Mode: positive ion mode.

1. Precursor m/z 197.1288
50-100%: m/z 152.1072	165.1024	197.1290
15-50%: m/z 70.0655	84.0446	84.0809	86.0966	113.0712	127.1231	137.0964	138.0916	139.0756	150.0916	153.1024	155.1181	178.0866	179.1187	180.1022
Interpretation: Main product ions: 180.1022 C10H14NO2+, 165.1024 C9H13N2O+, 152.1072 C9H14NO+, 70.0655 C4H8N+. Ion formula C10H17N2O2+; adduct and structure open. Estimated probability 0.97. Retention 2.2 min.

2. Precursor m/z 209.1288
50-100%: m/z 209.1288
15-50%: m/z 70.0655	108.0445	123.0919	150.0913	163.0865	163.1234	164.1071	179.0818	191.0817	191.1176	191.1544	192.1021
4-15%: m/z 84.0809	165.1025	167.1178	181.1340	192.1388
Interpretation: Fragment formulas: 191.1176 C11H15N2O+, 163.1234 C10H15N2+, 70.0655 C4H8N+. Ion formula C11H17N2O2+; adduct and structure open. Estimated probability 0.97. Retention 2.1 min.

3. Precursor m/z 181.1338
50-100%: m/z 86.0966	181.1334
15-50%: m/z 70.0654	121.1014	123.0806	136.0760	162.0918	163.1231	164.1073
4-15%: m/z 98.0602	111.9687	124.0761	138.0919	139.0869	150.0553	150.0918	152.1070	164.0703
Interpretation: Assigned ions: 123.0806 C8H11O+, 86.0966 C5H12N+. Ion formula C10H17N2O+; adduct and structure open. Estimated probability 0.98. Retention 2.3 min.

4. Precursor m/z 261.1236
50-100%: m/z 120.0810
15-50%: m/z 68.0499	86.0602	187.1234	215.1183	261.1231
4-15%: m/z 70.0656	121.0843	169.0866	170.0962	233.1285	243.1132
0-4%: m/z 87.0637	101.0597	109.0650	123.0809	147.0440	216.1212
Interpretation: Ion formula C14H17N2O3+; adduct and structure open. Likely class: Carboxylic acids and derivatives. Estimated probability 1.00. Retention 2.2 min.

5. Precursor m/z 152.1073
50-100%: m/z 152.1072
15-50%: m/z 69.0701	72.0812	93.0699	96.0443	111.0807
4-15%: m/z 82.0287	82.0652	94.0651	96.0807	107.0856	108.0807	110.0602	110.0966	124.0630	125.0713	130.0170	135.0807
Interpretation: Main product ions: 111.0807 C7H11O+, 96.0443 C5H6NO+, 93.0699 C7H9+, 82.0287 C4H4NO+, 72.0812 C4H10N+, 69.0701 C5H9+. Ion formula C9H14NO+; adduct and structure open. Estimated probability 0.98. Retention 2.4 min.

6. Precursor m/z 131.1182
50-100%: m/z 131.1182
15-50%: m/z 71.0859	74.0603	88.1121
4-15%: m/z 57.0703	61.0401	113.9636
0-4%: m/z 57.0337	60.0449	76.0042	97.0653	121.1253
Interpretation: Peaks explained: 88.1121 C5H14N+, 74.0603 C3H8NO+, 71.0859 C5H11+. Likely formula C6H14N2O ([M+H]+, ion C6H15N2O+). Likely class: Organic carbonic acids and derivatives. Estimated probability 0.97. Retention 2.3 min.
Ranked candidates for C6H14N2O [M+H]+: pentylurea, CCCCCNC(N)=O: 0.21; 3-methylbutylurea, CC(C)CCNC(N)=O: 0.04; not listed: 0.75

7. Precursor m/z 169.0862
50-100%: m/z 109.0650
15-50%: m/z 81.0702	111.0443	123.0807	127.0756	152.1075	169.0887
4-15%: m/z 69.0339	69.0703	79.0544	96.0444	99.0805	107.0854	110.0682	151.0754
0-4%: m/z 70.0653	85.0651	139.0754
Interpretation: Fragments: 123.0807 C8H11O+, 111.0443 C6H7O2+, 109.0650 C7H9O+, 81.0702 C6H9+. Ion formula C9H13O3+; adduct and structure open. Estimated probability 1.00. Retention 2.4 min.

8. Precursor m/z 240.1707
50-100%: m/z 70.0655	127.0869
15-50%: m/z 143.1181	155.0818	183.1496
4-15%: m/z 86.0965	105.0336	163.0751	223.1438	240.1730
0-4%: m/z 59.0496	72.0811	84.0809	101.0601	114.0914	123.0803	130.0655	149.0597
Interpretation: Fragment formulas: 127.0869 C6H11N2O+, 70.0655 C4H8N+. Ion formula C12H22N3O2+; adduct and structure open. Estimated probability 0.99. Retention 2.3 min.

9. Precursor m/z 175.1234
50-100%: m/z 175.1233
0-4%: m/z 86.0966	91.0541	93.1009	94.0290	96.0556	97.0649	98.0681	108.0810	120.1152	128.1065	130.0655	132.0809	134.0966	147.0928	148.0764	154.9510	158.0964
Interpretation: Ion formula C11H15N2+; adduct and structure open. Estimated probability 0.99. Retention 2.2 min.

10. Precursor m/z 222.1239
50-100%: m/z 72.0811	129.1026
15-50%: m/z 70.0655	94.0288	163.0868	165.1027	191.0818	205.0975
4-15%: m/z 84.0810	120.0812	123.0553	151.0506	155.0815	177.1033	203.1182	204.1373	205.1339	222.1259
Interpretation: Likely formula C11H15N3O2 ([M+H]+, ion C11H16N3O2+). Likely class: Carboxylic acids and derivatives. Estimated probability 0.79. Retention 2.2 min.

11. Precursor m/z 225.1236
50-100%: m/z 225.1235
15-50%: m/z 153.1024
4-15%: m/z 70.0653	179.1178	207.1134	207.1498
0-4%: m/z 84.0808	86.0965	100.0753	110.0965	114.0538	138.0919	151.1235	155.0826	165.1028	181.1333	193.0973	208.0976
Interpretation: Ion formula C11H17N2O3+; adduct and structure open. Estimated probability 0.99. Retention 2.3 min.

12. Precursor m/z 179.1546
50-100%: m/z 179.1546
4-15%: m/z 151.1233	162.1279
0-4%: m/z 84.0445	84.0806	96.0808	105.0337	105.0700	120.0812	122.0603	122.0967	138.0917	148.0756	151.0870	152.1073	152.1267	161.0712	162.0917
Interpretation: Ion formula C11H19N2+; adduct and structure open. Estimated probability 0.98. Retention 2.3 min.

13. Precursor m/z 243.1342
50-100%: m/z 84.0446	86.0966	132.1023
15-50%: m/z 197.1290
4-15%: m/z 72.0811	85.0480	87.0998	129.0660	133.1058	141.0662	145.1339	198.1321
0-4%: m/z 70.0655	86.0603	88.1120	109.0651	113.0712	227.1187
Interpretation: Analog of Pyroglutamylvaline (CC(C)C(NC(=O)C1CCC(=O)N1)C(=O)O); mass difference +14.0157, +CH2. So [M+H]+ of C11H18N2O4. Suggests one more CH2 (methylated form or homolog). Treat the relationship as a lead only. Retention 2.3 min.

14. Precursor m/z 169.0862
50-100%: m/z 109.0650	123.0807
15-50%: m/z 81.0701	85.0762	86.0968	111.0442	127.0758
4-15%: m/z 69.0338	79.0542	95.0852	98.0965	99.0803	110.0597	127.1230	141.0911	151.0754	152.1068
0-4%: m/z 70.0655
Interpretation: Peaks explained: 123.0807 C8H11O+, 109.0650 C7H9O+. The ion is best explained as C9H13O3+. Retention 2.3 min.

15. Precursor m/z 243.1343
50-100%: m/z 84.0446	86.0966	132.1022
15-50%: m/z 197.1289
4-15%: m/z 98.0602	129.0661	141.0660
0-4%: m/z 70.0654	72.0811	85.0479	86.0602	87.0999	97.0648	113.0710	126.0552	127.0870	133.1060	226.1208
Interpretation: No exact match. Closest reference: Pyroglutamylvaline, CC(C)C(NC(=O)C1CCC(=O)N1)C(=O)O ([M+H]+ 229.1183), shifted by +14.0157 (+CH2). Formula C11H18N2O4, [M+H]+. Most simply one more CH2 (methylated form or homolog), position undetermined. The formula is firmer than the structure. Retention 2.3 min.

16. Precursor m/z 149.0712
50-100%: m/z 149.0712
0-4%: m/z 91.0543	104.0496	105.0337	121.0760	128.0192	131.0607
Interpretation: Assigned ions: 131.0607 C8H7N2+, 121.0760 C7H9N2+, 105.0337 C7H5O+. Ion formula C8H9N2O+; adduct and structure open. Estimated probability 1.00. Retention 2.3 min.

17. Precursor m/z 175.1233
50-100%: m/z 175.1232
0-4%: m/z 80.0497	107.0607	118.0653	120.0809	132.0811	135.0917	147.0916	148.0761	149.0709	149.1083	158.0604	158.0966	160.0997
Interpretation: Ion formula probably C11H15N2+. Estimated probability 0.69. Retention 2.2 min.

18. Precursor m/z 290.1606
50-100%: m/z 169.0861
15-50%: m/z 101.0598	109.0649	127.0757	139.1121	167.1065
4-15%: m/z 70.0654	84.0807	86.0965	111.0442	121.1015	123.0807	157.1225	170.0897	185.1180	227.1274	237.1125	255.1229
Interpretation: Likely formula C13H20O6 ([M+NH4]+, ion C13H24NO6+). Estimated probability 0.91. Retention 2.3 min.
Ranked candidates for C13H20O6 [M+NH4]+: 6,8-dioxotridecanedioic acid, O=C(O)CCCCC(=O)CC(=O)CCCCC(=O)O: 0.05; CCC1CC(=O)OC(C)CC(=O)OC(C)CC(=O)O1: 0.03; CC(C)(CC(=O)CC(=O)CC(C)(C)C(=O)O)C(=O)O (in silico): 0.03; not listed: 0.89

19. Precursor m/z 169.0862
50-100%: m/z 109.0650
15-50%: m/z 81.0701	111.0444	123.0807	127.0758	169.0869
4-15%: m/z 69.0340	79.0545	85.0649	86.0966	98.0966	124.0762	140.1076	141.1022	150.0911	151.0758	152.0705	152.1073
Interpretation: Ion formula C9H13O3+; adduct and structure open. Estimated probability 1.00. Retention 2.2 min.

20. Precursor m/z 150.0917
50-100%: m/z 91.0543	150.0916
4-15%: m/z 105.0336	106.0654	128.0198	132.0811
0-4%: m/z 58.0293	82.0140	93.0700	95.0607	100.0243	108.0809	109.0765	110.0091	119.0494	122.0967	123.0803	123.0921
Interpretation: Ion formula C9H12NO+; adduct and structure open. Likely class: Benzene and substituted derivatives. Estimated probability 0.97. Retention 2.2 min.

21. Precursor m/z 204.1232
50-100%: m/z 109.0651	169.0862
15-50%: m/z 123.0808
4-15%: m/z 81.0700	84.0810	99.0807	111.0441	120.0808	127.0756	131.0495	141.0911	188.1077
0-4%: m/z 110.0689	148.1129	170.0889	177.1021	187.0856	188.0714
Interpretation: Likely formula C9H14O4 ([M+NH4]+, ion C9H18NO4+). Likely class: Lactones. Estimated probability 0.96. Retention 2.1 min.
Ranked candidates for C9H14O4 [M+NH4]+: 3-(2,2-dimethyl-5-oxooxolan-3-yl)propanoic acid, CC1(C)OC(=O)CC1CCC(=O)O: 0.06; 3-hydroxy-5,5-dimethyl-3-(2-oxopropyl)oxolan-2-one, CC(=O)CC1(O)CC(C)(C)OC1=O: 0.04; not listed: 0.90

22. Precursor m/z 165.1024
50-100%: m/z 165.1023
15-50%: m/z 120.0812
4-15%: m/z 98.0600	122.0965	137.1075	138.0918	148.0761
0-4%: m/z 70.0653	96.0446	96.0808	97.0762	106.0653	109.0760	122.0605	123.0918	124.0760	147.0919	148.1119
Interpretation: Ion formula C9H13N2O+; adduct and structure open. Estimated probability 1.00. Retention 2.4 min.

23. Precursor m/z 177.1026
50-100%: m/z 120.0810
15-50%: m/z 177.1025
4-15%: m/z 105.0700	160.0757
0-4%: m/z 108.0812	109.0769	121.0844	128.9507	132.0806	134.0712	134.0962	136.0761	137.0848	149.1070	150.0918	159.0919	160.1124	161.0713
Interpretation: Ion formula C10H13N2O+; adduct and structure open. Estimated probability 0.99. Retention 2.1 min.

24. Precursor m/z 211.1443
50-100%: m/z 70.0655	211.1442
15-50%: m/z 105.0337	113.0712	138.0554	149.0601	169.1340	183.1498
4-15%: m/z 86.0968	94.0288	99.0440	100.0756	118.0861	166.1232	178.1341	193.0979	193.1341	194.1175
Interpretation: Likely formula C11H18N2O2 ([M+H]+, ion C11H19N2O2+). Estimated probability 0.84. Retention 2.3 min.
Ranked candidates for C11H18N2O2 [M+H]+: Cyclo(proline-leucine), CC(C)CC1NC(=O)C2CCCN2C1=O: 0.16; not listed: 0.84

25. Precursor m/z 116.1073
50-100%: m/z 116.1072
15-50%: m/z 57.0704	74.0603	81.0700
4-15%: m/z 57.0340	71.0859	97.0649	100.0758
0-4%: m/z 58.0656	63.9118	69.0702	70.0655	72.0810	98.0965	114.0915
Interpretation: Ion formula C6H14NO+; adduct and structure open. Estimated probability 1.00. Retention 2.2 min.

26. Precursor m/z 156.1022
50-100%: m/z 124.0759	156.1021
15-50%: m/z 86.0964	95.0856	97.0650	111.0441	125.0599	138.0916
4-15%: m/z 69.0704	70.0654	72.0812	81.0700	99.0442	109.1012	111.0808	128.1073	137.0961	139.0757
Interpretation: Fragment formulas: 125.0599 C7H9O2+, 124.0759 C7H10NO+, 97.0650 C6H9O+, 95.0856 C7H11+. Likely formula C8H13NO2 ([M+H]+, ion C8H14NO2+). Estimated probability 0.87. Retention 2.4 min.

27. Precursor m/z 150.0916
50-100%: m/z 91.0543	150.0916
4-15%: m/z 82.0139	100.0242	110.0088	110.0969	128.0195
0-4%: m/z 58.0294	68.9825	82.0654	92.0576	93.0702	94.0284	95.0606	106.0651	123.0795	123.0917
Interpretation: Assigned ions: 106.0651 C7H8N+, 91.0543 C7H7+. Ion formula C9H12NO+; adduct and structure open. Estimated probability 0.97. Retention 2.3 min.

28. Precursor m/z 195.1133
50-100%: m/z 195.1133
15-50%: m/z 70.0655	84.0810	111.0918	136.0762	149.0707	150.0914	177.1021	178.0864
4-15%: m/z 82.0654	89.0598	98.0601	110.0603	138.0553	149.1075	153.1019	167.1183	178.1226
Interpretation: Fragment formulas: 178.0864 C10H12NO2+, 150.0914 C9H12NO+, 149.0707 C8H9N2O+. Ion formula C10H15N2O2+; adduct and structure open. Estimated probability 0.98. Retention 2.1 min.

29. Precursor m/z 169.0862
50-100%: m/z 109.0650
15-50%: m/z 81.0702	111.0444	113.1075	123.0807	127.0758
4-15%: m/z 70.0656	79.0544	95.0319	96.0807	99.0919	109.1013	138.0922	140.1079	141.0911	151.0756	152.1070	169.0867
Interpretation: Likely formula C9H12O3 ([M+H]+, ion C9H13O3+). Estimated probability 0.92. Retention 2.1 min.
Ranked candidates for C9H12O3 [M+H]+: 3-methyl-2-(3-oxobutyl)-2H-furan-5-one, CC(=O)CCC1OC(=O)C=C1C: 0.22; 3,5-dimethyl-5-(2-oxopropyl)furan-2-one, CC(=O)CC1(C)C=C(C)C(=O)O1: 0.10; CC(=O)CCC1=C(C)COC1=O (in silico): 0.05; not listed: 0.63

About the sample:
Sample origin: Homo sapiens
Mass spectrometer: Q Exactive
Preparation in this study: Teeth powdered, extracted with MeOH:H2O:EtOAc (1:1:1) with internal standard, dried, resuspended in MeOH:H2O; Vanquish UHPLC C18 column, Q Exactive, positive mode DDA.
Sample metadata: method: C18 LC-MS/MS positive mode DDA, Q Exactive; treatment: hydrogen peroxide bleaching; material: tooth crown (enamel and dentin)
Dataset: phase 3 300 human teeth samples
MassIVE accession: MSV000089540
